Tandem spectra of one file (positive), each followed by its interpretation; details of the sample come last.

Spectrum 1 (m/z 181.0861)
major (over 20%):
95.0493 [C6H7O+ (loss of C4H6O2)], 99.0442 [C5H7O2+ (loss of C5H6O)], 135.0806 [C9H11O+ (loss of CH2O2)], 163.0757 [C10H11O2+ (loss of H2O)], 181.0861 [precursor]
minor (up to 20%):
93.0700 [C7H9+ (loss of C3H4O3)], 107.0857 [C8H11+ (loss of C2H2O3)], 121.0649 [C8H9O+ (loss of C2H4O2)], 123.0806, 153.0913 [C9H13O2+ (loss of CO)]
ID: Composition C10H13O3+; not identified further. Retention 1.9 min.

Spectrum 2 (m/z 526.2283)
major (over 20%):
211.0757 [C14H11O2+], 253.0860 [C16H13O3+], 311.1274
minor (up to 20%):
225.0914 [C15H13O2+], 251.1063 [C17H15O2+], 257.0963 [C19H13O+], 269.1171 [C17H17O3+], 275.1066 [C19H15O2+], 293.1171, 347.1494 [C19H23O6+]
ID: Ion C25H36NO11+, likely [M+NH4]+ of C25H32O11; structure open. Class: Diarylheptanoids. Retention 1.9 min.

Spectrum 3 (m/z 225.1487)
major (over 20%):
85.0286 [C4H5O2+], 95.0493 [C6H7O+], 99.0442 [C5H7O2+], 109.1013 [C8H13+], 121.1013 [C9H13+], 123.0806, 123.1170 [C9H15+], 149.0963 [C10H13O+ (loss of C3H8O2)], 161.0964 [C11H13O+ (loss of C2H8O2)], 207.1382 [C13H19O2+ (loss of H2O)]
ID: Composition C13H21O3+; not identified further. Retention 1.9 min.

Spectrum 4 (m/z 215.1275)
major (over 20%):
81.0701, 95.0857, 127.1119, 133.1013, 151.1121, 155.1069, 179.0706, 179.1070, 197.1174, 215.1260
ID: Not annotated. Retention 2.0 min.

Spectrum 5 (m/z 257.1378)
major (over 20%):
95.0493 [C6H7O+], 97.0649 [C6H9O+], 99.0442 [C5H7O2+], 107.0857 [C8H11+], 123.0805, 133.0647 [C9H9O+], 137.0599 [C8H9O2+], 141.0911 [C8H13O2+], 165.0915 [C10H13O2+ (loss of C3H8O3)], 211.0762
ID: Composition C13H21O5+; not identified further. Retention 1.9 min.

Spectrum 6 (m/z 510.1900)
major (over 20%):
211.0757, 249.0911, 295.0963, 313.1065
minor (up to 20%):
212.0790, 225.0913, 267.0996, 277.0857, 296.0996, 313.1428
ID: No annotation. Retention 1.9 min.

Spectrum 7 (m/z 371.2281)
major (over 20%):
89.0599 [C4H9O2+ from *CCOCCO], 133.0861 [C6H13O3+ from *CCOCCOCCO]
minor (up to 20%):
87.0443, 177.1124 [C8H17O4+ from *CCOCCOCCOCCO]
ID: C16H34O9, seen as [M+H]+; assigned to Octaethylene glycol, OCCOCCOCCOCCOCCOCCOCCOCCO. Class: Organooxygen compounds. Retention 1.9 min.
Ranked candidates for C16H34O9 [M+H]+: Octaethylene glycol, OCCOCCOCCOCCOCCOCCOCCOCCO, p=0.92; something else, p=0.08

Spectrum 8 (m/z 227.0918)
major (over 20%):
73.0288 [C3H5O2+], 140.0470 [C7H8O3+•], 155.0705 [C8H11O3+ (loss of C3H4O2)], 181.0498 [C9H9O4+ (loss of C2H6O)], 209.0812 [C11H13O4+ (loss of H2O)], 227.0917 [precursor]
minor (up to 20%):
93.0700 [C7H9+], 99.0443 [C5H7O2+], 123.0443 [C7H7O2+], 123.0806
ID: Ion C11H15O5+, likely [M+H]+ of C11H14O5; structure open. Class: Organooxygen compounds. Retention 2.0 min.
Ranked candidates for C11H14O5 [M+H]+: COc1cc(C(=O)CCO)cc(OC)c1O, p=0.44; COc1cc(C(=O)CCO)cc(CO)c1O, p=0.03; something else, p=0.53

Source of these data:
Species: Homo sapiens
Acquired on: Q Exactive
Preparation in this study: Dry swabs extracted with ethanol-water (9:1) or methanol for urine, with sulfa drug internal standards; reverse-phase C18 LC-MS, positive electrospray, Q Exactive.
Method: C18 positive ESI, Q Exactive
Material: vagina
Extract: ethanol-water (9:1)
Clinical group: healthy
Title: Amerindians UrbanizationGradient
Repository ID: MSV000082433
